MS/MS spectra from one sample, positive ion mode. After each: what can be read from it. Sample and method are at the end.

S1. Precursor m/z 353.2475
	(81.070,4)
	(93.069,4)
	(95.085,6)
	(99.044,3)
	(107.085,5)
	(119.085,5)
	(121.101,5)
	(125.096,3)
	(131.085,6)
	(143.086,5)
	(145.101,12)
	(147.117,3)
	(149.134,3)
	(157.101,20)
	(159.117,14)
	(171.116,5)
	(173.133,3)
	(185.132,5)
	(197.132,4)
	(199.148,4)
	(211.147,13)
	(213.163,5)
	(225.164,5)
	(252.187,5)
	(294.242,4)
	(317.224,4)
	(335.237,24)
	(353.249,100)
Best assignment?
Ion formula C24H33O2+; adduct and structure open. Estimated probability 0.99. Observed at 4.9 min.
Peaks:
m/z 81.070 C6H9+
m/z 93.069 C7H9+
m/z 95.085 C7H11+
m/z 99.044 C5H7O2+
m/z 107.085 C8H11+
m/z 119.085 C9H11+
m/z 121.101 C9H13+
m/z 125.096 C8H13O+
m/z 131.085 C10H11+
m/z 143.086 C11H11+
m/z 145.101 C11H13+
m/z 147.117 C11H15+
m/z 157.101 C12H13+
m/z 159.117 C12H15+
m/z 171.116 C13H15+
m/z 173.133 C13H17+
m/z 185.132 C14H17+
m/z 197.132 C15H17+
m/z 199.148 C15H19+
m/z 211.147 C16H19+
m/z 213.163 C16H21+
m/z 225.164 C17H21+
m/z 252.187 C19H24+•
m/z 335.237 C24H31O+
m/z 353.249 C24H33O2+ precursor

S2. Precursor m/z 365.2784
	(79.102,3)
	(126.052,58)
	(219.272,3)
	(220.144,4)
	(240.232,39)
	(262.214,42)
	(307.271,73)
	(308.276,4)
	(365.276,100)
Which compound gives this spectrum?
[M+Na]+ of C19H38N2O3: Lauramidopropyl betaine, CCCCCCCCCCCC(=O)NCCC[N+](C)(C)CC(=O)[O-], or an isomer much like it. Class: Carboxylic acids and derivatives. Estimated probability 0.94. Observed at 4.9 min.
Chance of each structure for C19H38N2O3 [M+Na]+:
Lauramidopropyl betaine, CCCCCCCCCCCC(=O)NCCC[N+](C)(C)CC(=O)[O-] 0.94
not listed 0.06
Peaks:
m/z 126.052 C4H9NNaO2+
m/z 240.232 C15H30NO+
m/z 262.214 C15H29NNaO+
m/z 307.271 C17H36N2NaO+
m/z 365.276 C19H38N2NaO3+ precursor

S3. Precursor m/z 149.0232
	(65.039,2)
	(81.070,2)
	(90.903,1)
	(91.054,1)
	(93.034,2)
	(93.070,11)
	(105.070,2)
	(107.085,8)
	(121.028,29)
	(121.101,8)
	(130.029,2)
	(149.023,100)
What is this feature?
Ion formula C8H5O3+; adduct and structure open. Estimated probability 1.00. Observed at 5.0 min.
Peaks:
m/z 65.039 C5H5+
m/z 93.034 C6H5O+
m/z 121.028 C7H5O2+
m/z 149.023 C8H5O3+ precursor

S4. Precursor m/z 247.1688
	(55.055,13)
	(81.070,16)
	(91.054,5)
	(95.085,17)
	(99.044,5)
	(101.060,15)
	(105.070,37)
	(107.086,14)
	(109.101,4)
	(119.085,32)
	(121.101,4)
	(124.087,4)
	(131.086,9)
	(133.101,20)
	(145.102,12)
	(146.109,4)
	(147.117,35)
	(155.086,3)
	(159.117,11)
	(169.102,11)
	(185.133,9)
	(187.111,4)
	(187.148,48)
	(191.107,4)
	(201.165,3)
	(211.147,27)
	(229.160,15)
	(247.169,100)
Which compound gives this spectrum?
Ion formula C16H23O2+; adduct and structure open. Estimated probability 1.00. Observed at 5.1 min.
Peaks:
m/z 55.055 C4H7+
m/z 81.070 C6H9+
m/z 91.054 C7H7+
m/z 95.085 C7H11+
m/z 99.044 C5H7O2+
m/z 101.060 C5H9O2+
m/z 105.070 C8H9+
m/z 107.086 C8H11+
m/z 109.101 C8H13+
m/z 119.085 C9H11+
m/z 121.101 C9H13+
m/z 131.086 C10H11+
m/z 133.101 C10H13+
m/z 145.102 C11H13+
m/z 147.117 C11H15+
m/z 159.117 C12H15+
m/z 169.102 C13H13+
m/z 185.133 C14H17+
m/z 187.111 C13H15O+
m/z 187.148 C14H19+
m/z 191.107 C12H15O2+
m/z 211.147 C16H19+
m/z 247.169 C16H23O2+ precursor

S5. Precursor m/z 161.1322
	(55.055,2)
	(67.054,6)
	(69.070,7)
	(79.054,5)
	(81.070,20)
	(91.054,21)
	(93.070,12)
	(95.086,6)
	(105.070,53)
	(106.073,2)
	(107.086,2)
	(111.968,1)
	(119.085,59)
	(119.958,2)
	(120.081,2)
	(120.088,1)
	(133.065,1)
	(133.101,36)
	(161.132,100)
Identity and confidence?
Ion formula C12H17+; adduct and structure open. Estimated probability 0.99. Observed at 5.1 min.
Peaks:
m/z 55.055 C4H7+
m/z 67.054 C5H7+
m/z 69.070 C5H9+
m/z 79.054 C6H7+
m/z 81.070 C6H9+
m/z 91.054 C7H7+
m/z 93.070 C7H9+
m/z 95.086 C7H11+
m/z 105.070 C8H9+
m/z 119.085 C9H11+
m/z 133.101 C10H13+
m/z 161.132 C12H17+ precursor

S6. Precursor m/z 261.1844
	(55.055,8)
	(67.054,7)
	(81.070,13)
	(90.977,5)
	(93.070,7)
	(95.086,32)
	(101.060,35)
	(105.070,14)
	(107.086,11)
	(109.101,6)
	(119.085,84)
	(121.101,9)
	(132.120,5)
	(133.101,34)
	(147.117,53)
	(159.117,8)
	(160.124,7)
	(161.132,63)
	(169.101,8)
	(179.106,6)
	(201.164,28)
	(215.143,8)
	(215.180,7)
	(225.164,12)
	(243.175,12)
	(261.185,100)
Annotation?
Ion formula C17H25O2+; adduct and structure open. Estimated probability 1.00. Observed at 5.1 min.
Peaks:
m/z 55.055 C4H7+
m/z 67.054 C5H7+
m/z 81.070 C6H9+
m/z 93.070 C7H9+
m/z 95.086 C7H11+
m/z 101.060 C5H9O2+
m/z 105.070 C8H9+
m/z 107.086 C8H11+
m/z 109.101 C8H13+
m/z 119.085 C9H11+
m/z 121.101 C9H13+
m/z 133.101 C10H13+
m/z 147.117 C11H15+
m/z 159.117 C12H15+
m/z 161.132 C12H17+
m/z 201.164 C15H21+
m/z 215.143 C15H19O+
m/z 215.180 C16H23+
m/z 225.164 C17H21+
m/z 243.175 C17H23O+
m/z 261.185 C17H25O2+ precursor

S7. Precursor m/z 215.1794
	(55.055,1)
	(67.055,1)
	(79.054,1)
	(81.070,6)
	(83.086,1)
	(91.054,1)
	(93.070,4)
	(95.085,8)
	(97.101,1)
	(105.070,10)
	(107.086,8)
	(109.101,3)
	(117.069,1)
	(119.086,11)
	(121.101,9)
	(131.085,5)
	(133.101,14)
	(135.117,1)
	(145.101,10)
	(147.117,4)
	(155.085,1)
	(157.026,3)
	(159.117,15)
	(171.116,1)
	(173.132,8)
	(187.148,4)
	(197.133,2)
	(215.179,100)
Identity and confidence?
Ion formula C16H23+; adduct and structure open. Estimated probability 1.00. Observed at 5.1 min.
Peaks:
m/z 55.055 C4H7+
m/z 67.055 C5H7+
m/z 79.054 C6H7+
m/z 81.070 C6H9+
m/z 83.086 C6H11+
m/z 91.054 C7H7+
m/z 93.070 C7H9+
m/z 95.085 C7H11+
m/z 97.101 C7H13+
m/z 105.070 C8H9+
m/z 107.086 C8H11+
m/z 109.101 C8H13+
m/z 117.069 C9H9+
m/z 119.086 C9H11+
m/z 121.101 C9H13+
m/z 131.085 C10H11+
m/z 133.101 C10H13+
m/z 135.117 C10H15+
m/z 145.101 C11H13+
m/z 147.117 C11H15+
m/z 159.117 C12H15+
m/z 171.116 C13H15+
m/z 173.132 C13H17+
m/z 187.148 C14H19+
m/z 215.179 C16H23+ precursor

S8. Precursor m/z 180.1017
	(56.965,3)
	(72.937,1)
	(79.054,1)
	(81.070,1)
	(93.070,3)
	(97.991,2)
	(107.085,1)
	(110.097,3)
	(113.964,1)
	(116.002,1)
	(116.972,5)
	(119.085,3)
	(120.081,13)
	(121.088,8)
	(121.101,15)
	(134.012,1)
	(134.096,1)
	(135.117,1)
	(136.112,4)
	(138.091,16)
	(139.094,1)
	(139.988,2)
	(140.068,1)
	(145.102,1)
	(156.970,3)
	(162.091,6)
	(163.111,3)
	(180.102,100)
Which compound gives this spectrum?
Ion formula C10H14NO2+; adduct and structure open. Estimated probability 0.99. Observed at 5.1 min.
Peaks:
m/z 79.054 C6H7+
m/z 93.070 C7H9+
m/z 107.085 C8H11+
m/z 110.097 C7H12N+
m/z 119.085 C9H11+
m/z 120.081 C8H10N+
m/z 121.088 C8H11N+•
m/z 121.101 C9H13+
m/z 134.096 C9H12N+
m/z 136.112 C9H14N+
m/z 138.091 C8H12NO+
m/z 162.091 C10H12NO+
m/z 180.102 C10H14NO2+ precursor

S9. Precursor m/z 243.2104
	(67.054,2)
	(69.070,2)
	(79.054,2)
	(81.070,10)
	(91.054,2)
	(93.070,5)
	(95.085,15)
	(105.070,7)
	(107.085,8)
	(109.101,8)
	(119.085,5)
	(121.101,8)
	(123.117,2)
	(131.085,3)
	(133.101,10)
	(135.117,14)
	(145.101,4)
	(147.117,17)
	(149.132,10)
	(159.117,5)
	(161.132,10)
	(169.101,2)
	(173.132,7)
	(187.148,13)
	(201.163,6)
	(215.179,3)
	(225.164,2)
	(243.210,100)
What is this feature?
Ion formula C18H27+; adduct and structure open. Estimated probability 1.00. Observed at 5.1 min.
Peaks:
m/z 67.054 C5H7+
m/z 69.070 C5H9+
m/z 79.054 C6H7+
m/z 81.070 C6H9+
m/z 91.054 C7H7+
m/z 93.070 C7H9+
m/z 95.085 C7H11+
m/z 105.070 C8H9+
m/z 107.085 C8H11+
m/z 109.101 C8H13+
m/z 119.085 C9H11+
m/z 121.101 C9H13+
m/z 123.117 C9H15+
m/z 131.085 C10H11+
m/z 133.101 C10H13+
m/z 135.117 C10H15+
m/z 145.101 C11H13+
m/z 147.117 C11H15+
m/z 149.132 C11H17+
m/z 159.117 C12H15+
m/z 161.132 C12H17+
m/z 173.132 C13H17+
m/z 187.148 C14H19+
m/z 201.163 C15H21+
m/z 215.179 C16H23+
m/z 243.210 C18H27+ precursor

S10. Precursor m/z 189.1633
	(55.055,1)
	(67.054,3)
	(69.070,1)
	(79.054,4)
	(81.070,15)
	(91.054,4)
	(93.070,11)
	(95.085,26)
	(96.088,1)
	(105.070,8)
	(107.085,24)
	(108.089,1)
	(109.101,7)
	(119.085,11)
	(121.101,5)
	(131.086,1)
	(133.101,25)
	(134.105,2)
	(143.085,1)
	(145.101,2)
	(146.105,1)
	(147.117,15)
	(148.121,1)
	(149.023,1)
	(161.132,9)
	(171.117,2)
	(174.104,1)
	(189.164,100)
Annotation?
Ion formula C14H21+; adduct and structure open. Estimated probability 1.00. Observed at 5.1 min.
Peaks:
m/z 67.054 C5H7+
m/z 79.054 C6H7+
m/z 81.070 C6H9+
m/z 91.054 C7H7+
m/z 93.070 C7H9+
m/z 95.085 C7H11+
m/z 105.070 C8H9+
m/z 107.085 C8H11+
m/z 109.101 C8H13+
m/z 119.085 C9H11+
m/z 121.101 C9H13+
m/z 133.101 C10H13+
m/z 145.101 C11H13+
m/z 147.117 C11H15+
m/z 161.132 C12H17+
m/z 189.164 C14H21+ precursor

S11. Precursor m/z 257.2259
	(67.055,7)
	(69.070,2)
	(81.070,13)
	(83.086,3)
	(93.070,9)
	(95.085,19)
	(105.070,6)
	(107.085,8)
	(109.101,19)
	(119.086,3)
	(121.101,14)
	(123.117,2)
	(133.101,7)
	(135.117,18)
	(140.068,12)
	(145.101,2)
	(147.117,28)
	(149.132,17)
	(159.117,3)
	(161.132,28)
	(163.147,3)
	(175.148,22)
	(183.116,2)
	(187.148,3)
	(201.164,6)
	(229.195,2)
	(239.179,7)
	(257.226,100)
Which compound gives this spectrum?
Ion formula C19H29+; adduct and structure open. Estimated probability 1.00. Observed at 5.1 min.
Peaks:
m/z 67.055 C5H7+
m/z 69.070 C5H9+
m/z 81.070 C6H9+
m/z 83.086 C6H11+
m/z 93.070 C7H9+
m/z 95.085 C7H11+
m/z 105.070 C8H9+
m/z 107.085 C8H11+
m/z 109.101 C8H13+
m/z 119.086 C9H11+
m/z 121.101 C9H13+
m/z 123.117 C9H15+
m/z 133.101 C10H13+
m/z 135.117 C10H15+
m/z 145.101 C11H13+
m/z 147.117 C11H15+
m/z 149.132 C11H17+
m/z 159.117 C12H15+
m/z 161.132 C12H17+
m/z 163.147 C12H19+
m/z 175.148 C13H19+
m/z 187.148 C14H19+
m/z 201.164 C15H21+
m/z 229.195 C17H25+
m/z 257.226 C19H29+ precursor

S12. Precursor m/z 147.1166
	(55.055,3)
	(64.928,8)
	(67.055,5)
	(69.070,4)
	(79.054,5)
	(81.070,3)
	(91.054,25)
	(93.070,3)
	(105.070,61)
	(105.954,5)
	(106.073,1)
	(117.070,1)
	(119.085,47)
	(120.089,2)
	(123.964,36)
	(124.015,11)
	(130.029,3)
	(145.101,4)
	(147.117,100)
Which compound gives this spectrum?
Ion formula C11H15+; adduct and structure open. Estimated probability 1.00. Observed at 5.1 min.
Peaks:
m/z 55.055 C4H7+
m/z 67.055 C5H7+
m/z 69.070 C5H9+
m/z 79.054 C6H7+
m/z 81.070 C6H9+
m/z 91.054 C7H7+
m/z 93.070 C7H9+
m/z 105.070 C8H9+
m/z 119.085 C9H11+
m/z 147.117 C11H15+ precursor

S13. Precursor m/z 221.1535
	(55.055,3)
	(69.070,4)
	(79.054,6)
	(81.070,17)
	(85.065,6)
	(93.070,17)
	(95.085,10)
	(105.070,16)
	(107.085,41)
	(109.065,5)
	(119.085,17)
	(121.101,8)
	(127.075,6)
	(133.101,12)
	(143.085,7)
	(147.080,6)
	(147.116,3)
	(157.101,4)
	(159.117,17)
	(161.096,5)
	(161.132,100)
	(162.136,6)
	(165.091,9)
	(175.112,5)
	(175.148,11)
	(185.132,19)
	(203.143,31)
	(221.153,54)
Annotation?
Ion formula C14H21O2+; adduct and structure open. Estimated probability 1.00. Observed at 5.1 min.
Peaks:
m/z 69.070 C5H9+
m/z 79.054 C6H7+
m/z 81.070 C6H9+
m/z 85.065 C5H9O+
m/z 93.070 C7H9+
m/z 95.085 C7H11+
m/z 105.070 C8H9+
m/z 107.085 C8H11+
m/z 109.065 C7H9O+
m/z 119.085 C9H11+
m/z 121.101 C9H13+
m/z 127.075 C7H11O2+
m/z 133.101 C10H13+
m/z 143.085 C11H11+
m/z 147.080 C10H11O+
m/z 159.117 C12H15+
m/z 161.096 C11H13O+
m/z 161.132 C12H17+
m/z 165.091 C10H13O2+
m/z 175.112 C12H15O+
m/z 175.148 C13H19+
m/z 185.132 C14H17+
m/z 203.143 C14H19O+
m/z 221.153 C14H21O2+ precursor

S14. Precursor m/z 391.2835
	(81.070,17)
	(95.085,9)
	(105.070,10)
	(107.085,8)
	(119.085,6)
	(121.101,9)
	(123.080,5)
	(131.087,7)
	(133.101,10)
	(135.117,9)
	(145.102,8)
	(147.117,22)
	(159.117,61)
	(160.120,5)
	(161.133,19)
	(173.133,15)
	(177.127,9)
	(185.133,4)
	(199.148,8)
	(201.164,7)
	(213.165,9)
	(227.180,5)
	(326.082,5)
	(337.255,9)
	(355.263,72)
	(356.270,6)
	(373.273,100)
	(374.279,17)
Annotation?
Ion formula C24H39O4+; adduct and structure open. Class: Steroids and steroid derivatives. Estimated probability 1.00. Observed at 5.2 min.
Peaks:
m/z 81.070 C6H9+
m/z 95.085 C7H11+
m/z 105.070 C8H9+
m/z 107.085 C8H11+
m/z 119.085 C9H11+
m/z 121.101 C9H13+
m/z 123.080 C8H11O+
m/z 133.101 C10H13+
m/z 135.117 C10H15+
m/z 145.102 C11H13+
m/z 147.117 C11H15+
m/z 159.117 C12H15+
m/z 161.133 C12H17+
m/z 177.127 C12H17O+
m/z 185.133 C14H17+
m/z 199.148 C15H19+
m/z 201.164 C15H21+
m/z 227.180 C17H23+
m/z 355.263 C24H35O2+
m/z 373.273 C24H37O3+

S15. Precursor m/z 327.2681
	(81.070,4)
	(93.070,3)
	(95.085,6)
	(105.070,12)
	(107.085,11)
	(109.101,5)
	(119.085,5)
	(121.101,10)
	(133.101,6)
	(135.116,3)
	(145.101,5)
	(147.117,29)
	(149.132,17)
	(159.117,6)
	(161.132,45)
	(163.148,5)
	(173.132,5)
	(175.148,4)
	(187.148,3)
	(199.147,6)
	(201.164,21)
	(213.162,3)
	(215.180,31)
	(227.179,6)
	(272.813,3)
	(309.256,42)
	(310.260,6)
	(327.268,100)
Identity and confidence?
Ion formula C23H35O+; adduct and structure open. Estimated probability 1.00. Observed at 5.2 min.
Chance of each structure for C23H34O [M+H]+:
C=C1C=CCC23CCC4C(CCC5CC(O)CCC54C)C2CCC13 0.07
C#CC(C)C1CCC2C3CC=C4CC(O)CCC4(C)C3CCC12C 0.06
CC1CC(O)CC2CCC3=C4CCC5CCCCC5C4=CCC3C12 0.03
not listed 0.84
Peaks:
m/z 81.070 C6H9+
m/z 93.070 C7H9+
m/z 95.085 C7H11+
m/z 105.070 C8H9+
m/z 107.085 C8H11+
m/z 109.101 C8H13+
m/z 119.085 C9H11+
m/z 121.101 C9H13+
m/z 133.101 C10H13+
m/z 135.116 C10H15+
m/z 145.101 C11H13+
m/z 147.117 C11H15+
m/z 149.132 C11H17+
m/z 159.117 C12H15+
m/z 161.132 C12H17+
m/z 163.148 C12H19+
m/z 173.132 C13H17+
m/z 175.148 C13H19+
m/z 187.148 C14H19+
m/z 199.147 C15H19+
m/z 201.164 C15H21+
m/z 215.180 C16H23+
m/z 227.179 C17H23+
m/z 309.256 C23H33+
m/z 327.268 C23H35O+ precursor

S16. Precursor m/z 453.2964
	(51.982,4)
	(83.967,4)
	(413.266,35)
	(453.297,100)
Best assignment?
Ion formula C27H42NaO4+; adduct and structure open. Another ion of the same compound would help confirm this. Estimated probability 0.93. Observed at 5.2 min.
Peaks:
m/z 413.266 C24H38NaO4+
m/z 453.297 C27H42NaO4+ precursor

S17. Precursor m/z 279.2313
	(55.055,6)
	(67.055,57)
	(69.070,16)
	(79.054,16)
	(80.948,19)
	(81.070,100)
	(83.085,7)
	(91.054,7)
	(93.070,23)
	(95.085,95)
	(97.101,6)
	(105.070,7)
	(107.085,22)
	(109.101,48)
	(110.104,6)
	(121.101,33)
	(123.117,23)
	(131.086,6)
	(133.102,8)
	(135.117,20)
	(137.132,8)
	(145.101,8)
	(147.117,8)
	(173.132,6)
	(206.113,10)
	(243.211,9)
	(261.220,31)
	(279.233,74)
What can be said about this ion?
Ion formula C18H31O2+; adduct and structure open. Estimated probability 1.00. Observed at 5.3 min.
Peaks:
m/z 55.055 C4H7+
m/z 67.055 C5H7+
m/z 69.070 C5H9+
m/z 79.054 C6H7+
m/z 81.070 C6H9+
m/z 83.085 C6H11+
m/z 91.054 C7H7+
m/z 93.070 C7H9+
m/z 95.085 C7H11+
m/z 97.101 C7H13+
m/z 105.070 C8H9+
m/z 107.085 C8H11+
m/z 109.101 C8H13+
m/z 121.101 C9H13+
m/z 123.117 C9H15+
m/z 131.086 C10H11+
m/z 133.102 C10H13+
m/z 135.117 C10H15+
m/z 137.132 C10H17+
m/z 145.101 C11H13+
m/z 147.117 C11H15+
m/z 243.211 C18H27+
m/z 261.220 C18H29O+
m/z 279.233 C18H31O2+ precursor

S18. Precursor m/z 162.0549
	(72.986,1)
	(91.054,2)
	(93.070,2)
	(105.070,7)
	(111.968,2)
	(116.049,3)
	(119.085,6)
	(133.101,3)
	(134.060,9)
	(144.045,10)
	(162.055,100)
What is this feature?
Ion C9H8NO2+, likely [M+H]+ of C9H7NO2; structure open. Estimated probability 0.95. Observed at 5.3 min.
Chance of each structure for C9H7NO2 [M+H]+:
3-hydroxy-1H-quinolin-2-one, O=c1[nH]c2ccccc2cc1O 0.04
2,8-Quinolinediol, O=c1ccc2cccc(O)c2[nH]1 0.04
quinoline-2,6-diol, Oc1ccc2nc(O)ccc2c1 0.04
2,4-Quinolinediol, Oc1cc(O)c2ccccc2n1 0.04
not listed 0.84
Peaks:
m/z 91.054 C7H7+
m/z 116.049 C8H6N+
m/z 134.060 C8H8NO+
m/z 144.045 C9H6NO+
m/z 162.055 C9H8NO2+ precursor

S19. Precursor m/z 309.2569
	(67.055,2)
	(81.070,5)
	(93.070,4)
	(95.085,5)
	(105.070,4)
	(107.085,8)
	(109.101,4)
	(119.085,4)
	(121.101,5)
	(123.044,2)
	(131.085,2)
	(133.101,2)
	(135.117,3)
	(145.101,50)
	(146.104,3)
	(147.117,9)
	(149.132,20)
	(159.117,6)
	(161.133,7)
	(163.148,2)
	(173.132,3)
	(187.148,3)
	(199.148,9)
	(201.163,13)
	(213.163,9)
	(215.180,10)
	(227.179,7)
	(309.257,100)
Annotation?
Ion formula C23H33+; adduct and structure open. Possibly formed in the source. Estimated probability 0.96. Observed at 5.4 min.
Peaks:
m/z 67.055 C5H7+
m/z 81.070 C6H9+
m/z 93.070 C7H9+
m/z 95.085 C7H11+
m/z 105.070 C8H9+
m/z 107.085 C8H11+
m/z 109.101 C8H13+
m/z 119.085 C9H11+
m/z 121.101 C9H13+
m/z 131.085 C10H11+
m/z 133.101 C10H13+
m/z 135.117 C10H15+
m/z 145.101 C11H13+
m/z 147.117 C11H15+
m/z 149.132 C11H17+
m/z 159.117 C12H15+
m/z 161.133 C12H17+
m/z 163.148 C12H19+
m/z 173.132 C13H17+
m/z 187.148 C14H19+
m/z 199.148 C15H19+
m/z 201.163 C15H21+
m/z 213.163 C16H21+
m/z 215.180 C16H23+
m/z 227.179 C17H23+
m/z 309.257 C23H33+ precursor

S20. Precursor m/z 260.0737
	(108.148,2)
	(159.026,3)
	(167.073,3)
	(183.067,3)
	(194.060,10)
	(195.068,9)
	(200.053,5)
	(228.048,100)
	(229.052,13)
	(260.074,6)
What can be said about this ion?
Ion C14H14NO2S+, likely [M+H]+ of C14H13NO2S; structure open. Estimated probability 0.94. Observed at 5.6 min.
Peaks:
m/z 194.060 C13H8NO+
m/z 200.053 C12H10NS+
m/z 228.048 C13H10NOS+
m/z 260.074 C14H14NO2S+ precursor

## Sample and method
Source: Rattus
Acquired on: Q Exactive
Preparation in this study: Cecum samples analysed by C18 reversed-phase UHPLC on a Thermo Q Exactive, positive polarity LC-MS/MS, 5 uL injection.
Material: cecum
Method: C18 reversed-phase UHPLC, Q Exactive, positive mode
Study: SEED - Rat Cecum
